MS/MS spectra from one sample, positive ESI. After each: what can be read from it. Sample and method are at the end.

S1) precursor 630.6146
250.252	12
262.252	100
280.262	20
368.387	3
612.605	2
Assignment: The ion is C42H80NO2+. Likely class: Fatty Acyls. RT = 3770 s.
Peaks: m/z 250.252 C17H32N+; m/z 262.252 C18H32N+; m/z 280.262 C18H34NO+

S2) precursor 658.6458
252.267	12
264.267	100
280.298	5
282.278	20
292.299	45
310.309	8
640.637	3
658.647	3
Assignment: Cer 44:2;O2, C44H85NO3, [M+H-H2O]+; ceramide by its class-specific fragments. RT = 3855 s.
Peaks: m/z 252.267 C17H34N+; m/z 264.267 C18H34N+; m/z 280.298 C19H38N+; m/z 282.278 C18H36NO+; m/z 292.299 C20H38N+; m/z 310.309 C20H40NO+; m/z 658.647 precursor

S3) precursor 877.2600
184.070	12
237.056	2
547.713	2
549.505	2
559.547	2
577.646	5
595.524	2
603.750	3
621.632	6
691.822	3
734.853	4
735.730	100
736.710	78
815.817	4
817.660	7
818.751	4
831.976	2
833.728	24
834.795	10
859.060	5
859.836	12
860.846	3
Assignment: Unassigned. RT = 3823 s

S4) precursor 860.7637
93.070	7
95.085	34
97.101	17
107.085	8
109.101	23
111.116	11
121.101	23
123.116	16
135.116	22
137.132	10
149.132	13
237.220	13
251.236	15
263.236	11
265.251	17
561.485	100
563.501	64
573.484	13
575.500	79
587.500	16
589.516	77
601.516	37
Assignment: Lipid: TG 51:3 (C54H98O6, [M+NH4]+). Only the total of carbons and double bonds is known. RT = 4160 s.
Peaks: m/z 93.070 C7H9+; m/z 95.085 C7H11+; m/z 97.101 C7H13+; m/z 107.085 C8H11+; m/z 109.101 C8H13+; m/z 111.116 C8H15+; m/z 121.101 C9H13+; m/z 123.116 C9H15+; m/z 135.116 C10H15+; m/z 137.132 C10H17+; m/z 149.132 C11H17+; m/z 237.220 C16H29O+; m/z 251.236 C17H31O+; m/z 263.236 C18H31O+; m/z 265.251 C18H33O+; m/z 561.485 C36H65O4+; m/z 563.501 C36H67O4+; m/z 573.484 C37H65O4+; m/z 575.500 C37H67O4+; m/z 587.500 C38H67O4+; m/z 589.516 C38H69O4+; m/z 601.516 C39H69O4+

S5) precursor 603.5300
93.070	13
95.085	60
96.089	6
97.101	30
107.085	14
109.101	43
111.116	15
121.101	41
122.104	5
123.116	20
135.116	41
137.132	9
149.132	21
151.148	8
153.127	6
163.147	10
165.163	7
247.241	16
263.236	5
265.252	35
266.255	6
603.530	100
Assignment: The ion is C39H71O4+. Likely class: Glycerolipids. RT = 4195 s.
Peaks: m/z 93.070 C7H9+; m/z 95.085 C7H11+; m/z 97.101 C7H13+; m/z 107.085 C8H11+; m/z 109.101 C8H13+; m/z 111.116 C8H15+; m/z 121.101 C9H13+; m/z 123.116 C9H15+; m/z 135.116 C10H15+; m/z 137.132 C10H17+; m/z 149.132 C11H17+; m/z 151.148 C11H19+; m/z 153.127 C10H17O+; m/z 163.147 C12H19+; m/z 165.163 C12H21+; m/z 247.241 C18H31+; m/z 263.236 C18H31O+; m/z 265.252 C18H33O+; m/z 603.530 precursor

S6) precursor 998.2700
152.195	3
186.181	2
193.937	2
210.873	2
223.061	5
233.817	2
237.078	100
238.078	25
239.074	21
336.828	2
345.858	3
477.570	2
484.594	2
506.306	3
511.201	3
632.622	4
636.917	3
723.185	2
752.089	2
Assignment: No confident match or formula. RT = 3783 s

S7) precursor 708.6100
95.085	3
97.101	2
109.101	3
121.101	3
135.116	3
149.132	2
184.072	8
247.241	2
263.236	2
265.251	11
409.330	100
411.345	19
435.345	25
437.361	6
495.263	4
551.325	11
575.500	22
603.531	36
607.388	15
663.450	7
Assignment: triacylglycerol; TG 40:2; C43H78O6; [M+NH4]+. RT = 3805 s.
Peaks: m/z 265.251 C18H33O+; m/z 409.330 C25H45O4+; m/z 411.345 C25H47O4+; m/z 435.345 C27H47O4+; m/z 437.361 C27H49O4+; m/z 575.500 C37H67O4+; m/z 603.531 C39H71O4+

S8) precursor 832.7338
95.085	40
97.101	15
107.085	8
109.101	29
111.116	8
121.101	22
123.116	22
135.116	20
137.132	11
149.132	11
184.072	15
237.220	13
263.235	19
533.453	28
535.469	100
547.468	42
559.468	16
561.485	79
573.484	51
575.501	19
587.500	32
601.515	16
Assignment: triacylglycerol; TG 49:3; C52H94O6; [M+NH4]+. Sum composition; the individual chains are not resolved. RT = 4110 s.
Peaks: m/z 95.085 C7H11+; m/z 97.101 C7H13+; m/z 107.085 C8H11+; m/z 109.101 C8H13+; m/z 111.116 C8H15+; m/z 121.101 C9H13+; m/z 123.116 C9H15+; m/z 135.116 C10H15+; m/z 137.132 C10H17+; m/z 149.132 C11H17+; m/z 237.220 C16H29O+; m/z 263.235 C18H31O+; m/z 533.453 C34H61O4+; m/z 535.469 C34H63O4+; m/z 547.468 C35H63O4+; m/z 559.468 C36H63O4+; m/z 561.485 C36H65O4+; m/z 573.484 C37H65O4+; m/z 575.501 C37H67O4+; m/z 587.500 C38H67O4+; m/z 601.515 C39H69O4+

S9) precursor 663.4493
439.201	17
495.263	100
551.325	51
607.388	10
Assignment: Putatively Tris(2,4-di-tert-butylphenyl)phosphate (C42H63O4P, [M+H]+): CC(C)(C)c1ccc(OP(=O)(Oc2ccc(C(C)(C)C)cc2C(C)(C)C)Oc2ccc(C(C)(C)C)cc2C(C)(C)C)c(C(C)(C)C)c1. Class: Organic phosphoric acids and derivatives. RT = 3845 s.
Peaks: m/z 439.201 C26H32O4P+; m/z 495.263 C30H40O4P+; m/z 551.325 C34H48O4P+; m/z 607.388 C38H56O4P+ (loss of C4H8)

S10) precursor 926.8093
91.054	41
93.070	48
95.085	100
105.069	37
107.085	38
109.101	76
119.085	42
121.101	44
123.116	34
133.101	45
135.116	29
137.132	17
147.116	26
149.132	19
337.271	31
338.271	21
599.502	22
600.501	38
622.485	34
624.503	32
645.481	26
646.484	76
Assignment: Ion C59H108NO6+, likely [M+NH4]+ of C59H104O6; structure open. Likely class: Glycerolipids. RT = 4088 s.
Peaks: m/z 91.054 C7H7+; m/z 93.070 C7H9+; m/z 95.085 C7H11+; m/z 105.069 C8H9+; m/z 107.085 C8H11+; m/z 109.101 C8H13+; m/z 119.085 C9H11+; m/z 121.101 C9H13+; m/z 123.116 C9H15+; m/z 133.101 C10H13+; m/z 135.116 C10H15+; m/z 137.132 C10H17+; m/z 147.116 C11H15+; m/z 149.132 C11H17+; m/z 337.271 C21H37O3+; m/z 599.502 C39H67O4+

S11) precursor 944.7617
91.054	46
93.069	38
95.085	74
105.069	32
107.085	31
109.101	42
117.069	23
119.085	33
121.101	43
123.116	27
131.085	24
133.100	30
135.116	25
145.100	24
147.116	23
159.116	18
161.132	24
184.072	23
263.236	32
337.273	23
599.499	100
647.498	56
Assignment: Lipid: TG 58:10 (C61H98O6, [M+NH4]+). RT = 4057 s.
Peaks: m/z 91.054 C7H7+; m/z 93.069 C7H9+; m/z 95.085 C7H11+; m/z 105.069 C8H9+; m/z 107.085 C8H11+; m/z 109.101 C8H13+; m/z 117.069 C9H9+; m/z 119.085 C9H11+; m/z 121.101 C9H13+; m/z 123.116 C9H15+; m/z 131.085 C10H11+; m/z 133.100 C10H13+; m/z 135.116 C10H15+; m/z 145.100 C11H13+; m/z 147.116 C11H15+; m/z 159.116 C12H15+; m/z 161.132 C12H17+; m/z 263.236 C18H31O+; m/z 337.273 C21H37O3+; m/z 599.499 C39H67O4+; m/z 647.498 C43H67O4+

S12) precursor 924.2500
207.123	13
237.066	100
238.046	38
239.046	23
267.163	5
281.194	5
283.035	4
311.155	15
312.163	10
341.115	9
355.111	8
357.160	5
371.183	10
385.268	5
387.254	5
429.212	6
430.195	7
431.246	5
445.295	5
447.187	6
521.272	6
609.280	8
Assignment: No confident match or formula. RT = 3733 s

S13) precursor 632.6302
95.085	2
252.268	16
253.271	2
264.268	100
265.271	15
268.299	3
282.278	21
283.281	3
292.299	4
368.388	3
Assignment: Head-group and chain ions give ceramide: Cer 18:1;O2/24:0, C42H83NO3, [M+H-H2O]+. RT = 3851 s.
Peaks: m/z 252.268 C17H34N+; m/z 264.268 C18H34N+; m/z 282.278 C18H36NO+

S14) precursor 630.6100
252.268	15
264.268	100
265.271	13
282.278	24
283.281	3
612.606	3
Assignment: Ion C42H80NO2+, likely [M+H-H2O]+ of C42H81NO3; structure open. RT = 3713 s.
Peaks: m/z 252.268 C17H34N+; m/z 264.268 C18H34N+; m/z 282.278 C18H36NO+

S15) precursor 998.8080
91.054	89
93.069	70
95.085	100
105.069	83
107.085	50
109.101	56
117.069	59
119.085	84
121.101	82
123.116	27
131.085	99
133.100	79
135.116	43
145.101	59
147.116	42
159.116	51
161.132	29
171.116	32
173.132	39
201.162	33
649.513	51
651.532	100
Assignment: Level 3: TG 62:11 | C65H104O6 | [M+NH4]+. RT = 4123 s.
Peaks: m/z 91.054 C7H7+; m/z 93.069 C7H9+; m/z 95.085 C7H11+; m/z 105.069 C8H9+; m/z 107.085 C8H11+; m/z 109.101 C8H13+; m/z 117.069 C9H9+; m/z 119.085 C9H11+; m/z 121.101 C9H13+; m/z 123.116 C9H15+; m/z 131.085 C10H11+; m/z 133.100 C10H13+; m/z 135.116 C10H15+; m/z 145.101 C11H13+; m/z 147.116 C11H15+; m/z 159.116 C12H15+; m/z 161.132 C12H17+; m/z 171.116 C13H15+; m/z 173.132 C13H17+; m/z 201.162 C15H21+; m/z 649.513 C43H69O4+; m/z 651.532 C43H71O4+

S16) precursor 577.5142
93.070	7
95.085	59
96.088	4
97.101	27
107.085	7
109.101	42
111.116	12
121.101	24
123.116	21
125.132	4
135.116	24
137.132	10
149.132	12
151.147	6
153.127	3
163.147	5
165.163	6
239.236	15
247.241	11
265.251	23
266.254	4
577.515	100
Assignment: The ion is C37H69O4+. Likely class: Glycerolipids. RT = 4183 s.
Peaks: m/z 93.070 C7H9+; m/z 95.085 C7H11+; m/z 97.101 C7H13+; m/z 107.085 C8H11+; m/z 109.101 C8H13+; m/z 111.116 C8H15+; m/z 121.101 C9H13+; m/z 123.116 C9H15+; m/z 125.132 C9H17+; m/z 135.116 C10H15+; m/z 137.132 C10H17+; m/z 149.132 C11H17+; m/z 151.147 C11H19+; m/z 153.127 C10H17O+; m/z 163.147 C12H19+; m/z 165.163 C12H21+; m/z 239.236 C16H31O+; m/z 247.241 C18H31+; m/z 265.251 C18H33O+; m/z 577.515 precursor

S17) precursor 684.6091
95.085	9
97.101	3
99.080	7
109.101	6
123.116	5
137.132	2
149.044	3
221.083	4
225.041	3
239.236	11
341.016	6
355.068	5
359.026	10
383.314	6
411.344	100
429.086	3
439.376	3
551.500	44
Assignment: Level 3: TG 38:0 | C41H78O6 | [M+NH4]+. RT = 3897 s.
Peaks: m/z 95.085 C7H11+; m/z 99.080 C6H11O+; m/z 109.101 C8H13+; m/z 123.116 C9H15+; m/z 239.236 C16H31O+; m/z 383.314 C23H43O4+; m/z 411.344 C25H47O4+; m/z 551.500 C35H67O4+

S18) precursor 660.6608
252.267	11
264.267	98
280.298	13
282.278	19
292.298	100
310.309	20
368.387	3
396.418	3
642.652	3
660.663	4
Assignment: Fragments are those of a ceramide. Mass fits Cer 44:1;O2, C44H87NO3, as [M+H-H2O]+. RT = 3961 s.
Peaks: m/z 252.267 C17H34N+; m/z 264.267 C18H34N+; m/z 280.298 C19H38N+; m/z 282.278 C18H36NO+; m/z 292.298 C20H38N+; m/z 310.309 C20H40NO+; m/z 660.663 precursor

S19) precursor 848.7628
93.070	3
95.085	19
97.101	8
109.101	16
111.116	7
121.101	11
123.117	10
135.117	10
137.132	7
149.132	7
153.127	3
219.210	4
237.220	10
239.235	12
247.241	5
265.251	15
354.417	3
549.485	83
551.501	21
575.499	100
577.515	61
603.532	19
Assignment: triacylglycerol; TG 50:2; C53H98O6; [M+NH4]+. RT = 4187 s.
Peaks: m/z 95.085 C7H11+; m/z 97.101 C7H13+; m/z 109.101 C8H13+; m/z 111.116 C8H15+; m/z 121.101 C9H13+; m/z 123.117 C9H15+; m/z 135.117 C10H15+; m/z 137.132 C10H17+; m/z 149.132 C11H17+; m/z 237.220 C16H29O+; m/z 239.235 C16H31O+; m/z 247.241 C18H31+; m/z 265.251 C18H33O+; m/z 549.485 C35H65O4+; m/z 551.501 C35H67O4+; m/z 575.499 C37H67O4+; m/z 577.515 C37H69O4+; m/z 603.532 C39H71O4+

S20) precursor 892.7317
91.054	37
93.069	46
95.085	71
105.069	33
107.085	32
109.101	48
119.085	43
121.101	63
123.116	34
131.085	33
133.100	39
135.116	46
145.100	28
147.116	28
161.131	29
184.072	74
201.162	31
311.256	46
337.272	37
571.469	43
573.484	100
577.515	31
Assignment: Level 3: TG 54:8 | C57H94O6 | [M+NH4]+. Sum composition; the individual chains are not resolved. RT = 4026 s.
Peaks: m/z 91.054 C7H7+; m/z 93.069 C7H9+; m/z 95.085 C7H11+; m/z 105.069 C8H9+; m/z 107.085 C8H11+; m/z 109.101 C8H13+; m/z 119.085 C9H11+; m/z 121.101 C9H13+; m/z 123.116 C9H15+; m/z 131.085 C10H11+; m/z 133.100 C10H13+; m/z 135.116 C10H15+; m/z 145.100 C11H13+; m/z 147.116 C11H15+; m/z 161.131 C12H17+; m/z 201.162 C15H21+; m/z 311.256 C19H35O3+; m/z 337.272 C21H37O3+; m/z 571.469 C37H63O4+; m/z 573.484 C37H65O4+; m/z 577.515 C37H69O4+

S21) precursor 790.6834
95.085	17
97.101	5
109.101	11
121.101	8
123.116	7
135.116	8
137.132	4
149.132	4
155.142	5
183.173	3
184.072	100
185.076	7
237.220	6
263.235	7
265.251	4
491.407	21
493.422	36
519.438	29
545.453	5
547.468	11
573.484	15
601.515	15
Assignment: [M+NH4]+ of TG 46:3, C49H88O6 (rule-based lipid annotation). RT = 3997 s.
Peaks: m/z 95.085 C7H11+; m/z 97.101 C7H13+; m/z 109.101 C8H13+; m/z 121.101 C9H13+; m/z 123.116 C9H15+; m/z 135.116 C10H15+; m/z 137.132 C10H17+; m/z 149.132 C11H17+; m/z 155.142 C10H19O+; m/z 237.220 C16H29O+; m/z 263.235 C18H31O+; m/z 265.251 C18H33O+; m/z 491.407 C31H55O4+; m/z 493.422 C31H57O4+; m/z 519.438 C33H59O4+; m/z 545.453 C35H61O4+; m/z 547.468 C35H63O4+; m/z 573.484 C37H65O4+; m/z 601.515 C39H69O4+

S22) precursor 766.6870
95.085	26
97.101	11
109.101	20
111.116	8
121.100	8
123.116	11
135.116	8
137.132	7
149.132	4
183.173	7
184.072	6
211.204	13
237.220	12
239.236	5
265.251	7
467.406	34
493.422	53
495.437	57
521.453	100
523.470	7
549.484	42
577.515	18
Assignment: [M+NH4]+ of TG 44:1, C47H88O6 (rule-based lipid annotation). RT = 4052 s.
Peaks: m/z 95.085 C7H11+; m/z 97.101 C7H13+; m/z 109.101 C8H13+; m/z 111.116 C8H15+; m/z 121.100 C9H13+; m/z 123.116 C9H15+; m/z 135.116 C10H15+; m/z 137.132 C10H17+; m/z 149.132 C11H17+; m/z 183.173 C12H23O+; m/z 211.204 C14H27O+; m/z 237.220 C16H29O+; m/z 239.236 C16H31O+; m/z 265.251 C18H33O+; m/z 467.406 C29H55O4+; m/z 493.422 C31H57O4+; m/z 495.437 C31H59O4+; m/z 521.453 C33H61O4+; m/z 523.470 C33H63O4+; m/z 549.484 C35H65O4+; m/z 577.515 C37H69O4+

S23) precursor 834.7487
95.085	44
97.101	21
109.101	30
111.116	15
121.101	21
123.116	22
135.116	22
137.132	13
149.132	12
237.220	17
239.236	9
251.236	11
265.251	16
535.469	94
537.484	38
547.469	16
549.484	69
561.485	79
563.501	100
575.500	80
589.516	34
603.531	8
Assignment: Level 3: TG 49:2 | C52H96O6 | [M+NH4]+. RT = 4155 s.
Peaks: m/z 95.085 C7H11+; m/z 97.101 C7H13+; m/z 109.101 C8H13+; m/z 111.116 C8H15+; m/z 121.101 C9H13+; m/z 123.116 C9H15+; m/z 135.116 C10H15+; m/z 137.132 C10H17+; m/z 149.132 C11H17+; m/z 237.220 C16H29O+; m/z 239.236 C16H31O+; m/z 251.236 C17H31O+; m/z 265.251 C18H33O+; m/z 535.469 C34H63O4+; m/z 537.484 C34H65O4+; m/z 547.469 C35H63O4+; m/z 549.484 C35H65O4+; m/z 561.485 C36H65O4+; m/z 563.501 C36H67O4+; m/z 575.500 C37H67O4+; m/z 589.516 C38H69O4+; m/z 603.531 C39H71O4+

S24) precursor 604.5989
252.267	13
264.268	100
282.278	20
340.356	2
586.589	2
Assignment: Lipid: Cer 18:1;O2/22:0 (C40H79NO3, [M+H-H2O]+). RT = 3719 s.
Peaks: m/z 252.267 C17H34N+; m/z 264.268 C18H34N+; m/z 282.278 C18H36NO+

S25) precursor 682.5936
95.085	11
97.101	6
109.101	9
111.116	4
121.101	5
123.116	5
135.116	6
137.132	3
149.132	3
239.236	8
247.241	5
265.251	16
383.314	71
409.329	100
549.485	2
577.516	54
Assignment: Ion C41H80NO6+, likely [M+NH4]+ of C41H76O6; structure open. RT = 3795 s.
Peaks: m/z 95.085 C7H11+; m/z 97.101 C7H13+; m/z 109.101 C8H13+; m/z 121.101 C9H13+; m/z 123.116 C9H15+; m/z 135.116 C10H15+; m/z 239.236 C16H31O+; m/z 247.241 C18H31+; m/z 265.251 C18H33O+; m/z 383.314 C23H43O4+; m/z 409.329 C25H45O4+; m/z 577.516 C37H69O4+

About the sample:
Sample origin: Mus musculus
MS platform: LTQ Orbitrap Velos
Study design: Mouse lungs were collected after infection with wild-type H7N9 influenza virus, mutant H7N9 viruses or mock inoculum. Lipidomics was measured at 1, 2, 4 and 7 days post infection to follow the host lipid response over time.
Sample metadata: method: lipidomics LC-MS/MS positive mode, LTQ Orbitrap Velos; time: 7 days; material: lung
Dataset: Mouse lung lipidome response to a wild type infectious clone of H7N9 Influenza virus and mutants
